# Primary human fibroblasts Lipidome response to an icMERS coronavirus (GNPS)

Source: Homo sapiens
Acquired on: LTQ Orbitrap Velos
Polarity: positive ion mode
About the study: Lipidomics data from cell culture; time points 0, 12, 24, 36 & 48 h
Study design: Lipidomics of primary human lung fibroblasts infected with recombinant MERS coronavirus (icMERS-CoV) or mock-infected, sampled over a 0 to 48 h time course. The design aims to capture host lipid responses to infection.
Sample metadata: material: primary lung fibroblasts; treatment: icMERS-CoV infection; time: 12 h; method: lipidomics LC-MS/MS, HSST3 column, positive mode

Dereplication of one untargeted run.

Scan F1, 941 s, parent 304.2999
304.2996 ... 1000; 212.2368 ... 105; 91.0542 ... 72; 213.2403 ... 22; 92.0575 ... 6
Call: [M]+ of C21H38N: Benzododecinium, CCCCCCCCCCCC[N+](C)(C)Cc1ccccc1, or an isomer much like it. Class: Benzene and substituted derivatives. (p = 0.96).
Ranked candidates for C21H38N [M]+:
- Benzododecinium, CCCCCCCCCCCC[N+](C)(C)Cc1ccccc1 (0.48)
- none of these (0.52)
Peak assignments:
- m/z 91.0542 C7H7+
- m/z 212.2368 C14H30N+
- m/z 304.2996 C21H38N+ precursor

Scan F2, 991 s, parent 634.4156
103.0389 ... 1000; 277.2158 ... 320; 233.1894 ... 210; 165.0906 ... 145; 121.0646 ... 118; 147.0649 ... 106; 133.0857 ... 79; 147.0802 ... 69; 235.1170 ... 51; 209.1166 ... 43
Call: C32H60NO11+; most likely C32H56O11 as [M+NH4]+. No structure assigned. (p = 0.92).
Ranked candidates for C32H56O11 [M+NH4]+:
- CC(C)(C)CC(C)(C)c1ccc(OCCOCCOCCOCCOCCOCCOCCOCCOCC(=O)O)cc1 (in silico) (0.16)
- CCCCCCCCc1ccc(OCCOCCOCCOCCOCCOCCOCCOCCOCC(=O)O)cc1 (0.07)
- CCCCCCCCc1ccccc1OCCOCCOCCOCCOCCOCCOCCOCCOCC(=O)O (0.04)
- none of these (0.73)
Peak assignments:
- m/z 103.0389 C4H7O3+
- m/z 121.0646 C8H9O+
- m/z 133.0857 C6H13O3+
- m/z 147.0649 C6H11O4+
- m/z 147.0802 C10H11O+
- m/z 165.0906 C10H13O2+
- m/z 209.1166 C12H17O3+
- m/z 233.1894 C16H25O+
- m/z 235.1170 C10H19O6+
- m/z 277.2158 C18H29O2+

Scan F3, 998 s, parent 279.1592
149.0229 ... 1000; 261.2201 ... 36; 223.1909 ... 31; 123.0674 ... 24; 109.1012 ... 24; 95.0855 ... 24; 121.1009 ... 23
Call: Level 3: C16H22O4 | [M+H]+ | Dibutyl phthalate or isomer | CCCCOC(=O)c1ccccc1C(=O)OCCCC. Compound class: Benzene and substituted derivatives.
Peak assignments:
- m/z 95.0855 C7H11+
- m/z 109.1012 C8H13+
- m/z 121.1009 C9H13+
- m/z 149.0229 C8H5O3+

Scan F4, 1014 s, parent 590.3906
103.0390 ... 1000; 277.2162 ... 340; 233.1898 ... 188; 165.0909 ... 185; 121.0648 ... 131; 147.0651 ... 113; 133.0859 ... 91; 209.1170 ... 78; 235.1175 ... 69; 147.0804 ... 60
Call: C30H56NO10+; most likely C30H52O10 as [M+NH4]+. No structure assigned. Class: Benzene and substituted derivatives. (p = 0.98).
Ranked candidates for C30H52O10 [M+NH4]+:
- CC(C)(C)CC(C)(C)c1ccc(OCCOCCOCCOCCOCCOCCOCCOCC(=O)O)cc1 (in silico) (0.20)
- CCCCCCCCc1ccc(OCCOCCOCCOCCOCCOCCOCCOCC(=O)O)cc1 (0.08)
- none of these (0.72)
Peak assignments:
- m/z 103.0390 C4H7O3+
- m/z 121.0648 C8H9O+
- m/z 133.0859 C6H13O3+
- m/z 147.0651 C6H11O4+
- m/z 147.0804 C10H11O+
- m/z 165.0909 C10H13O2+
- m/z 209.1170 C12H17O3+
- m/z 233.1898 C16H25O+
- m/z 235.1175 C10H19O6+
- m/z 277.2162 C18H29O2+

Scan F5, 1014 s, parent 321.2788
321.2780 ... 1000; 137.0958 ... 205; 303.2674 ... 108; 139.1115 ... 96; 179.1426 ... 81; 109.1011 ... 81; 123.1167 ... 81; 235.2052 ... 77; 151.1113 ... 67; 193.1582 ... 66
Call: C21H37O2+; most likely C21H36O2 as [M+H]+. No structure assigned. (p = 0.76).
Peak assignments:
- m/z 109.1011 C8H13+
- m/z 123.1167 C9H15+
- m/z 137.0958 C9H13O+
- m/z 139.1115 C9H15O+
- m/z 151.1113 C10H15O+
- m/z 179.1426 C12H19O+
- m/z 193.1582 C13H21O+
- m/z 235.2052 C16H27O+
- m/z 303.2674 C21H35O+
- m/z 321.2780 C21H37O2+ precursor

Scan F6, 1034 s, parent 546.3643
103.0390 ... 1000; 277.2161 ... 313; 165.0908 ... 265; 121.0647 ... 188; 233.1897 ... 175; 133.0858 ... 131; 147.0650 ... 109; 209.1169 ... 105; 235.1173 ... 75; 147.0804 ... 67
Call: C28H52NO9+; most likely C28H48O9 as [M+NH4]+. No structure assigned. Class: Benzene and substituted derivatives. (p = 0.99).
Ranked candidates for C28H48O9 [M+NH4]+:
- CC(C)(C)CC(C)(C)c1ccc(OCCOCCOCCOCCOCCOCCOCC(=O)O)cc1 (in silico) (0.21)
- none of these (0.79)
Peak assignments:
- m/z 103.0390 C4H7O3+
- m/z 121.0647 C8H9O+
- m/z 133.0858 C6H13O3+
- m/z 147.0650 C6H11O4+
- m/z 147.0804 C10H11O+
- m/z 165.0908 C10H13O2+
- m/z 209.1169 C12H17O3+
- m/z 233.1897 C16H25O+
- m/z 235.1173 C10H19O6+
- m/z 277.2161 C18H29O2+

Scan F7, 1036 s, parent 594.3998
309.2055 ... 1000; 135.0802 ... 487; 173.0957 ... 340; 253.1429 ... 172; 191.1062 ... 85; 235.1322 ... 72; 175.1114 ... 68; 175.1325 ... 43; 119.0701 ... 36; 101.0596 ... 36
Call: C33H56NO8+; most likely C33H52O8 as [M+NH4]+. No structure assigned. Class: Benzene and substituted derivatives. (p = 0.99).
Ranked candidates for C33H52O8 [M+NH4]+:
- CCCCOCCOCC(O)COc1ccc(C(C)(C)c2ccc(OCC(O)COCCOCCCC)cc2)cc1 (in silico) (0.21)
- none of these (0.79)
Peak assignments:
- m/z 135.0802 C9H11O+
- m/z 173.0957 C12H13O+
- m/z 175.1114 C12H15O+
- m/z 175.1325 C9H19O3+
- m/z 191.1062 C12H15O2+
- m/z 235.1322 C14H19O3+
- m/z 253.1429 C14H21O4+
- m/z 309.2055 C18H29O4+

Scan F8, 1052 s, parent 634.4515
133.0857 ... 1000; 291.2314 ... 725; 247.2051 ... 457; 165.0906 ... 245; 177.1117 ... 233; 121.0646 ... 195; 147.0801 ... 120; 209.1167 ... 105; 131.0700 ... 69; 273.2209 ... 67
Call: [M+NH4]+ of C33H60O10: Nonoxynol-9, CCCCCCCCCc1ccc(OCCOCCOCCOCCOCCOCCOCCOCCOCCO)cc1, or an isomer much like it. Class: Phenol ethers. (p = 0.99).
Ranked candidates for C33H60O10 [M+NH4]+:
- Nonoxynol-9, CCCCCCCCCc1ccc(OCCOCCOCCOCCOCCOCCOCCOCCOCCO)cc1 (0.33)
- CCC(C)CC(C)(CC)c1ccc(OCCOCCOCCOCCOCCOCCOCCOCCOCCO)cc1 (0.06)
- CCC(C)CCC(CC)c1ccc(OCCOCCOCCOCCOCCOCCOCCOCCOCCO)cc1 (0.05)
- CCCCCCC(C)(C)c1ccc(OCCOCCOCCOCCOCCOCCOCCOCCOCCO)cc1 (0.04)
- none of these (0.52)
Peak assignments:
- m/z 121.0646 C8H9O+
- m/z 131.0700 C6H11O3+
- m/z 133.0857 C6H13O3+
- m/z 147.0801 C10H11O+
- m/z 165.0906 C10H13O2+
- m/z 177.1117 C8H17O4+
- m/z 209.1167 C12H17O3+
- m/z 247.2051 C17H27O+
- m/z 273.2209 C19H29O+
- m/z 291.2314 C19H31O2+

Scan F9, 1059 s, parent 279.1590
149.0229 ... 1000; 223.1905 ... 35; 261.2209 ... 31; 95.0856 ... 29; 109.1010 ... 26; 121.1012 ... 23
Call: Formula C16H22O4, ion [M+H]+. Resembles Dibutyl phthalate (CCCCOC(=O)c1ccccc1C(=O)OCCCC) but not peak for peak; possibly an isomer. Class: Benzenoids / Benzene and substituted derivatives.
Peak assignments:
- m/z 95.0856 C7H11+
- m/z 109.1010 C8H13+
- m/z 121.1012 C9H13+
- m/z 149.0229 C8H5O3+

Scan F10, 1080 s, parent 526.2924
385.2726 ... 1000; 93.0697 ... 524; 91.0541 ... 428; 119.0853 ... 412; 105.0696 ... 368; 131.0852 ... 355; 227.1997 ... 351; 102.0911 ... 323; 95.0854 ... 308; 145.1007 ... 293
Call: [M+H]+ of LPE 22:6, C27H44NO7P (rule-based lipid annotation). Double-bond position and branching are not determined.
Peak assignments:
- m/z 91.0541 C7H7+
- m/z 93.0697 C7H9+
- m/z 95.0854 C7H11+
- m/z 102.0911 C5H12NO+
- m/z 105.0696 C8H9+
- m/z 119.0853 C9H11+
- m/z 131.0852 C10H11+
- m/z 145.1007 C11H13+
- m/z 227.1997 C14H27O2+
- m/z 385.2726 C25H37O3+

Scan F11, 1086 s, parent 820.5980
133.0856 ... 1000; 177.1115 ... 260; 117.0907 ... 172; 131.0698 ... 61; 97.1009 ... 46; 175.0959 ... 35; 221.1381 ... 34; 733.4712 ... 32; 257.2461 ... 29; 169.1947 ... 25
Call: C40H86NO15+; most likely C40H82O15 as [M+NH4]+. No structure assigned. Class: Organooxygen compounds. (p = 0.97).
Ranked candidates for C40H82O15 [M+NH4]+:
- CCCCCCCCCCCCOCCOCCOCCOCCOCCOCCOCCOCCOCCOCCOCCOCCOCCOCCO (0.45)
- none of these (0.55)
Peak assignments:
- m/z 97.1009 C7H13+
- m/z 117.0907 C6H13O2+
- m/z 131.0698 C6H11O3+
- m/z 133.0856 C6H13O3+
- m/z 177.1115 C8H17O4+

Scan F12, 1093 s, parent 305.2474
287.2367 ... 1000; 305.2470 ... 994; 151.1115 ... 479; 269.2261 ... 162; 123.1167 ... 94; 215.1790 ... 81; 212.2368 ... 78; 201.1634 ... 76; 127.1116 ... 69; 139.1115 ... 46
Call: C20H33O2+; most likely C20H32O2 as [M+H]+. No structure assigned. (p = 0.96).
Ranked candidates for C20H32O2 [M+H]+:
- Drostanolone, CC1CC2(C)C(CCC3C4CCC(O)C4(C)CCC32)CC1=O (0.05)
- oryzalexin E, C=CC1(C)C=C2CCC3C(C)(C)C(O)CCC3(C)C2(O)CC1 (0.04)
- Amijiol, C=C1CCC(O)C2(C)CCC3=C(C(C)C)CCC3(C)CC12O (0.03)
- oryzalexin D, C=CC1(C)C=C2C(O)CC3C(C)(C)C(O)CCC3(C)C2CC1 (0.03)
- none of these (0.85)
Peak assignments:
- m/z 123.1167 C9H15+
- m/z 127.1116 C8H15O+
- m/z 139.1115 C9H15O+
- m/z 151.1115 C10H15O+
- m/z 201.1634 C15H21+
- m/z 215.1790 C16H23+
- m/z 269.2261 C20H29+
- m/z 287.2367 C20H31O+
- m/z 305.2470 C20H33O2+ precursor

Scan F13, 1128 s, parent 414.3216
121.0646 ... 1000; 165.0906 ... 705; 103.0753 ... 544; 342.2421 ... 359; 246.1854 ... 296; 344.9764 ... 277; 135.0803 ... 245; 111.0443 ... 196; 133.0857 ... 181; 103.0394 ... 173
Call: The ion is C23H44NO5+. (p = 0.93).
Peak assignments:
- m/z 103.0394 C4H7O3+
- m/z 103.0753 C5H11O2+
- m/z 111.0443 C6H7O2+
- m/z 121.0646 C8H9O+
- m/z 135.0803 C9H11O+
- m/z 165.0906 C10H13O2+

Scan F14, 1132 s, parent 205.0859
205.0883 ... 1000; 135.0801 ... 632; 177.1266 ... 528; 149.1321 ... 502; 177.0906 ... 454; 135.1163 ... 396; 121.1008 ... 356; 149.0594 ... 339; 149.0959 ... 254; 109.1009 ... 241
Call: The ion is C12H13O3+. (p = 0.94).
Peak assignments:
- m/z 121.1008 C9H13+
- m/z 135.0801 C9H11O+
- m/z 149.0594 C9H9O2+
- m/z 149.0959 C10H13O+
- m/z 177.0906 C11H13O2+

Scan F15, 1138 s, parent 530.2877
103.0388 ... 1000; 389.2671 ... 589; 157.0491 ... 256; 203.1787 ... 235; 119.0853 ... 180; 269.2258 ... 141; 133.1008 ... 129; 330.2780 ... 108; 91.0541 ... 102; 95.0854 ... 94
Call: C26H45NO8P+; most likely C26H44NO8P as [M+H]+. No structure assigned. Class: Glycerophospholipids. (p = 0.98).
Ranked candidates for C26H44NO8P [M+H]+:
- CCCCCC=CCC=CCC=CCC=CCCCC(=O)OCC(COP(=O)(O)OCCN)OC=O (in silico) (0.07)
- CCCCCC=CCC=CCC=CCC=CCCCC(=O)OC(COC=O)COP(=O)(O)OCCN (in silico) (0.06)
- none of these (0.87)
Peak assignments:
- m/z 91.0541 C7H7+
- m/z 95.0854 C7H11+
- m/z 103.0388 C4H7O3+
- m/z 119.0853 C9H11+
- m/z 133.1008 C10H13+
- m/z 157.0491 C7H9O4+
- m/z 203.1787 C15H23+
- m/z 269.2258 C20H29+
- m/z 330.2780 C22H36NO+
- m/z 389.2671 C24H37O4+

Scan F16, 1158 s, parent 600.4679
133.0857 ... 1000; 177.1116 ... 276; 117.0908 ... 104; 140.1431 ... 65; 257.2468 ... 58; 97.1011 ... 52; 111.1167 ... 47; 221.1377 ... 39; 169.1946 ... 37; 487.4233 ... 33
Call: [M+NH4]+ of C30H62O10: Polidocanol, CCCCCCCCCCCCOCCOCCOCCOCCOCCOCCOCCOCCOCCO, or an isomer much like it. Class: Organooxygen compounds. (p = 0.96).
Ranked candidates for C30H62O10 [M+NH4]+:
- Polidocanol, CCCCCCCCCCCCOCCOCCOCCOCCOCCOCCOCCOCCOCCO (0.45)
- none of these (0.55)
Peak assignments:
- m/z 97.1011 C7H13+
- m/z 111.1167 C8H15+
- m/z 117.0908 C6H13O2+
- m/z 133.0857 C6H13O3+
- m/z 177.1116 C8H17O4+
- m/z 257.2468 C16H33O2+

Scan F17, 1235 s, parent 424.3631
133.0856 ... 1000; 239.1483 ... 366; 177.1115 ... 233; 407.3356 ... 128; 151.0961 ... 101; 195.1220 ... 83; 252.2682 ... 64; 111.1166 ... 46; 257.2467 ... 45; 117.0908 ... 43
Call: [M+NH4]+ of C22H46O6: Laureth-5, CCCCCCCCCCCCOCCOCCOCCOCCOCCO, or an isomer much like it. Class: Organooxygen compounds. (p = 0.93).
Ranked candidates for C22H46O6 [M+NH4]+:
- Laureth-5, CCCCCCCCCCCCOCCOCCOCCOCCOCCO (0.38)
- none of these (0.62)
Peak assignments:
- m/z 111.1166 C8H15+
- m/z 117.0908 C6H13O2+
- m/z 151.0961 C6H15O4+
- m/z 195.1220 C8H19O5+
- m/z 239.1483 C10H23O6+
- m/z 407.3356 C22H47O6+

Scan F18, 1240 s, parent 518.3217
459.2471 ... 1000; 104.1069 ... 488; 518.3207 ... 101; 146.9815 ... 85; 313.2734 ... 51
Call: [M+Na]+ of LPC 16:0, C24H50NO7P. (p = 0.97).
Peak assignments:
- m/z 104.1069 C5H14NO+
- m/z 146.9815 C2H5NaO4P+
- m/z 313.2734 C19H37O3+
- m/z 459.2471 C21H41NaO7P+
- m/z 518.3207 C24H50NNaO7P+ precursor

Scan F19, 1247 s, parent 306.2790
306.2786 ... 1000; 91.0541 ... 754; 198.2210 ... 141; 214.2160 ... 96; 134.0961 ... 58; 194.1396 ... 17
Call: C20H36NO+; most likely C20H36NO as [M]+. No structure assigned. Class: Benzene and substituted derivatives. (p = 0.81).
Ranked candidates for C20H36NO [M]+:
- CCCCCCCCCCCC[N+](C)(O)Cc1ccccc1 (in silico) (0.07)
- C[N+](C)(CCCCCCCCCCCO)Cc1ccccc1 (in silico) (0.06)
- none of these (0.87)
Peak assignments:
- m/z 91.0541 C7H7+
- m/z 134.0961 C9H12N+
- m/z 198.2210 C13H28N+
- m/z 214.2160 C13H28NO+
- m/z 306.2786 C20H36NO+ precursor

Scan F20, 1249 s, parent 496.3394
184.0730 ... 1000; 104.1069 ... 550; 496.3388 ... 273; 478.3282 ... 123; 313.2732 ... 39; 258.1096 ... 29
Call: Fragments are those of a lysophosphatidylcholine. Mass fits LPC 16:0, C24H50NO7P, as [M+H]+.
Peak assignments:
- m/z 104.1069 C5H14NO+
- m/z 184.0730 C5H15NO4P+
- m/z 478.3282 C24H49NO6P+
- m/z 496.3388 C24H51NO7P+ precursor

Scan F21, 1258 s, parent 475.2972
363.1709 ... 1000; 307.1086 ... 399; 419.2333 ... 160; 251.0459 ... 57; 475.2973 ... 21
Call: C28H44O4P+; most likely C28H43O4P as [M+H]+. No structure assigned. Class: Organic phosphoric acids and derivatives. (p = 0.99).
Ranked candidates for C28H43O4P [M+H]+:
- bis(2,4-ditert-butylphenyl) hydrogen phosphate, CC(C)(C)c1ccc(OP(=O)(O)Oc2ccc(C(C)(C)C)cc2C(C)(C)C)c(C(C)(C)C)c1 (0.56)
- none of these (0.44)
Peak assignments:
- m/z 251.0459 C12H12O4P+
- m/z 307.1086 C16H20O4P+
- m/z 363.1709 C20H28O4P+
- m/z 419.2333 C24H36O4P+
- m/z 475.2973 C28H44O4P+ precursor

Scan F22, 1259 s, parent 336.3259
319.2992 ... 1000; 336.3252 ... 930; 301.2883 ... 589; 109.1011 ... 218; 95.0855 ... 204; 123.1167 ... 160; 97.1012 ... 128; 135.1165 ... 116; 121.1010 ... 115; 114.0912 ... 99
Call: The ion is C22H42NO+. (p = 0.98).
Peak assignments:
- m/z 95.0855 C7H11+
- m/z 97.1012 C7H13+
- m/z 109.1011 C8H13+
- m/z 114.0912 C6H12NO+
- m/z 121.1010 C9H13+
- m/z 123.1167 C9H15+
- m/z 135.1165 C10H15+
- m/z 301.2883 C22H37+
- m/z 319.2992 C22H39O+
- m/z 336.3252 C22H42NO+ precursor

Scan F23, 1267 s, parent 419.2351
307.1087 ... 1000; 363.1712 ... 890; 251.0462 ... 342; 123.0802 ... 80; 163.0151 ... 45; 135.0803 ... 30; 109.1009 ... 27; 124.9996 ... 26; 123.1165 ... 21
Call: C24H36O4P+; most likely C24H35O4P as [M+H]+. No structure assigned. Class: Organic phosphoric acids and derivatives. (p = 0.96).
Peak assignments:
- m/z 123.0802 C8H11O+
- m/z 163.0151 C5H8O4P+
- m/z 251.0462 C12H12O4P+
- m/z 307.1087 C16H20O4P+
- m/z 363.1712 C20H28O4P+

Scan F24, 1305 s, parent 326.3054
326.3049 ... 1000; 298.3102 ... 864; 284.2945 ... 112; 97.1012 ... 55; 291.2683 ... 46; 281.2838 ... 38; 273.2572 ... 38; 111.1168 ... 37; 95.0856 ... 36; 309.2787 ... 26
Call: The ion is C20H40NO2+. (p = 1.00).
Peak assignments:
- m/z 95.0856 C7H11+
- m/z 97.1012 C7H13+
- m/z 111.1168 C8H15+
- m/z 273.2572 C20H33+
- m/z 281.2838 C19H37O+
- m/z 284.2945 C18H38NO+
- m/z 291.2683 C20H35O+
- m/z 298.3102 C19H40NO+
- m/z 326.3049 C20H40NO2+ precursor

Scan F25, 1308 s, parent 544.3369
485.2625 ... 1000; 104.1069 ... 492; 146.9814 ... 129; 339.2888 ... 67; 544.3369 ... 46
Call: LPC 18:1, C26H52NO7P, [M+Na]+ (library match). The chain is known only by its carbons and double bonds. (lysophosphatidylcholine).
Peak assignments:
- m/z 104.1069 C5H14NO+
- m/z 146.9814 C2H5NaO4P+
- m/z 485.2625 C23H43NaO7P+
- m/z 544.3369 C26H52NNaO7P+ precursor

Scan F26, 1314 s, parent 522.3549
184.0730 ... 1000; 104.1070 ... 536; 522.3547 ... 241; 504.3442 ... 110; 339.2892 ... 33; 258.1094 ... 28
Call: LPC 18:1, C26H52NO7P, [M+H]+; lysophosphatidylcholine by its class-specific fragments. The chain is known only by its carbons and double bonds.
Peak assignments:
- m/z 104.1070 C5H14NO+
- m/z 184.0730 C5H15NO4P+
- m/z 504.3442 C26H51NO6P+
- m/z 522.3547 C26H53NO7P+ precursor

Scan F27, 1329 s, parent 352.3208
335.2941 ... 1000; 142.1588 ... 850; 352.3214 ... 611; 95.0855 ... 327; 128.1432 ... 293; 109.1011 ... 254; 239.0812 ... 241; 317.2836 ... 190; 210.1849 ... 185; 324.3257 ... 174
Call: The ion is C22H42NO2+. (p = 0.95).
Peak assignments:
- m/z 95.0855 C7H11+
- m/z 109.1011 C8H13+
- m/z 128.1432 C8H18N+
- m/z 142.1588 C9H20N+
- m/z 210.1849 C13H24NO+
- m/z 317.2836 C22H37O+
- m/z 324.3257 C21H42NO+
- m/z 335.2941 C22H39O2+
- m/z 352.3214 C22H42NO2+ precursor

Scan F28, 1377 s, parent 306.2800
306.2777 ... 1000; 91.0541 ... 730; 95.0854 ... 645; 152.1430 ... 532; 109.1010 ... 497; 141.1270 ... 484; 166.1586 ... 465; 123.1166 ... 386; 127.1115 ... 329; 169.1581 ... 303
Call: The ion is C20H36NO+. (p = 0.98).
Peak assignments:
- m/z 91.0541 C7H7+
- m/z 95.0854 C7H11+
- m/z 109.1010 C8H13+
- m/z 123.1166 C9H15+
- m/z 127.1115 C8H15O+
- m/z 141.1270 C9H17O+
- m/z 152.1430 C10H18N+
- m/z 166.1586 C11H20N+
- m/z 169.1581 C11H21O+
- m/z 306.2777 C20H36NO+ precursor

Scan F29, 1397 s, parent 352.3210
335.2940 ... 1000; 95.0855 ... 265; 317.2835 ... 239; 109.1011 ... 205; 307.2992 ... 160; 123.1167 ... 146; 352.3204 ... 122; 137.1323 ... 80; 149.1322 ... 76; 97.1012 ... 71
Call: The ion is C22H42NO2+. (p = 0.99).
Peak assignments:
- m/z 95.0855 C7H11+
- m/z 97.1012 C7H13+
- m/z 109.1011 C8H13+
- m/z 123.1167 C9H15+
- m/z 137.1323 C10H17+
- m/z 149.1322 C11H17+
- m/z 307.2992 C21H39O+
- m/z 317.2835 C22H37O+
- m/z 335.2940 C22H39O2+
- m/z 352.3204 C22H42NO2+ precursor

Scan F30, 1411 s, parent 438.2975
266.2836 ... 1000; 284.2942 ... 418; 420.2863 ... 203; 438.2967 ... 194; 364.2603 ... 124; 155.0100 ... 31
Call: Lipid LPE O-16:1 (C21H44NO6P, [M+H]+), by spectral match. Class: ether lysophosphatidylethanolamine.
Peak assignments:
- m/z 155.0100 C3H8O5P+
- m/z 266.2836 C18H36N+
- m/z 284.2942 C18H38NO+
- m/z 364.2603 C18H39NO4P+
- m/z 420.2863 C21H43NO5P+
- m/z 438.2967 C21H45NO6P+ precursor

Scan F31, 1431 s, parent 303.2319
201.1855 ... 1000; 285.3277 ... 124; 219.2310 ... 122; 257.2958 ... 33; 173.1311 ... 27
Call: The ion is C20H31O2+. (p = 0.93).
Peak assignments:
- m/z 201.1855 C12H25O2+

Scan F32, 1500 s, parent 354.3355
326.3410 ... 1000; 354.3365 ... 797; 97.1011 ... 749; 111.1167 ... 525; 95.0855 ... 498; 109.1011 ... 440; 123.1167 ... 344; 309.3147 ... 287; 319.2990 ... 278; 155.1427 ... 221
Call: The ion is C22H44NO2+. (p = 0.99).
Peak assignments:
- m/z 95.0855 C7H11+
- m/z 97.1011 C7H13+
- m/z 109.1011 C8H13+
- m/z 111.1167 C8H15+
- m/z 123.1167 C9H15+
- m/z 155.1427 C10H19O+
- m/z 309.3147 C21H41O+
- m/z 319.2990 C22H39O+
- m/z 326.3410 C21H44NO+
- m/z 354.3365 C22H44NO2+ precursor

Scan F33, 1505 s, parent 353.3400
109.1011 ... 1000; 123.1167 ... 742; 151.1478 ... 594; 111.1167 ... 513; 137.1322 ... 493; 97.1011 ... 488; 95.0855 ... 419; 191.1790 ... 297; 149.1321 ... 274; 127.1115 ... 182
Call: C23H45O2+; most likely C23H44O2 as [M+H]+. No structure assigned. (p = 0.93).
Peak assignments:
- m/z 95.0855 C7H11+
- m/z 97.1011 C7H13+
- m/z 109.1011 C8H13+
- m/z 111.1167 C8H15+
- m/z 123.1167 C9H15+
- m/z 127.1115 C8H15O+
- m/z 137.1322 C10H17+
- m/z 149.1321 C11H17+
- m/z 151.1478 C11H19+
- m/z 191.1790 C14H23+

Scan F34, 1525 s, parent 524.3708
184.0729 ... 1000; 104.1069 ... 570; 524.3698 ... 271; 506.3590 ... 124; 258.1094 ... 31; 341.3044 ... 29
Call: Fragments are those of a lysophosphatidylcholine. Mass fits LPC 18:0, C26H54NO7P, as [M+H]+. Branching and the place of the chain on the backbone are not determined.
Peak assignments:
- m/z 104.1069 C5H14NO+
- m/z 184.0729 C5H15NO4P+
- m/z 506.3590 C26H53NO6P+
- m/z 524.3698 C26H55NO7P+ precursor

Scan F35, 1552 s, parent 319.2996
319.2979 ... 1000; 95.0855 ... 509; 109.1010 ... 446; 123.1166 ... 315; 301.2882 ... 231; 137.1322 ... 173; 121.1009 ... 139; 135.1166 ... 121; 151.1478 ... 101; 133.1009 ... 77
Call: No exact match. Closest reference: FA 18:2 ([M+H-H2O]+ 263.2369), shifted by +56.0626 (+C4H8). That gives C22H39O+. Probably C4H8 more (longer chain); the site is not known.
Peak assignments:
- m/z 95.0855 C7H11+
- m/z 109.1010 C8H13+
- m/z 121.1009 C9H13+
- m/z 123.1166 C9H15+
- m/z 133.1009 C10H13+
- m/z 135.1166 C10H15+
- m/z 137.1322 C10H17+
- m/z 151.1478 C11H19+
- m/z 301.2882 C22H37+
- m/z 319.2979 C22H39O+ precursor

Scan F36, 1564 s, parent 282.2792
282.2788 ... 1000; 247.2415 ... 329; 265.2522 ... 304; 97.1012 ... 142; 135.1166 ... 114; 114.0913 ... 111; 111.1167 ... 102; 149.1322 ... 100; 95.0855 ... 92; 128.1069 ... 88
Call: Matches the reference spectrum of FA 18:1 amide: C18H35NO, ion [M+H]+. Double-bond position and branching are not determined. Belongs to fatty acid amide.
Peak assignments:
- m/z 95.0855 C7H11+
- m/z 97.1012 C7H13+
- m/z 111.1167 C8H15+
- m/z 114.0913 C6H12NO+
- m/z 128.1069 C7H14NO+
- m/z 135.1166 C10H15+
- m/z 149.1322 C11H17+
- m/z 247.2415 C18H31+
- m/z 265.2522 C18H33O+
- m/z 282.2788 C18H36NO+ precursor

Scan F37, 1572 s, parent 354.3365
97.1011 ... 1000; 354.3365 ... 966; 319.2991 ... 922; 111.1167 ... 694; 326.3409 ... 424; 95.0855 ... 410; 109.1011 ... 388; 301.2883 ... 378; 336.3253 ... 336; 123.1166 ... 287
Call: C22H44NO2+; most likely C22H43NO2 as [M+H]+. No structure assigned. (p = 0.71).
Peak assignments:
- m/z 95.0855 C7H11+
- m/z 97.1011 C7H13+
- m/z 109.1011 C8H13+
- m/z 111.1167 C8H15+
- m/z 123.1166 C9H15+
- m/z 301.2883 C22H37+
- m/z 319.2991 C22H39O+
- m/z 326.3409 C21H44NO+
- m/z 336.3253 C22H42NO+
- m/z 354.3365 C22H44NO2+ precursor

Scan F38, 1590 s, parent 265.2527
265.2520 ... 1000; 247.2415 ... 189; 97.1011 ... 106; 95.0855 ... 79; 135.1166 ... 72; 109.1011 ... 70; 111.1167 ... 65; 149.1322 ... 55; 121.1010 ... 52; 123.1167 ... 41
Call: The ion is C18H33O+. Class: Fatty Acyls. (p = 1.00).
Peak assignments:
- m/z 95.0855 C7H11+
- m/z 97.1011 C7H13+
- m/z 109.1011 C8H13+
- m/z 111.1167 C8H15+
- m/z 121.1010 C9H13+
- m/z 123.1167 C9H15+
- m/z 135.1166 C10H15+
- m/z 149.1322 C11H17+
- m/z 247.2415 C18H31+
- m/z 265.2520 C18H33O+ precursor
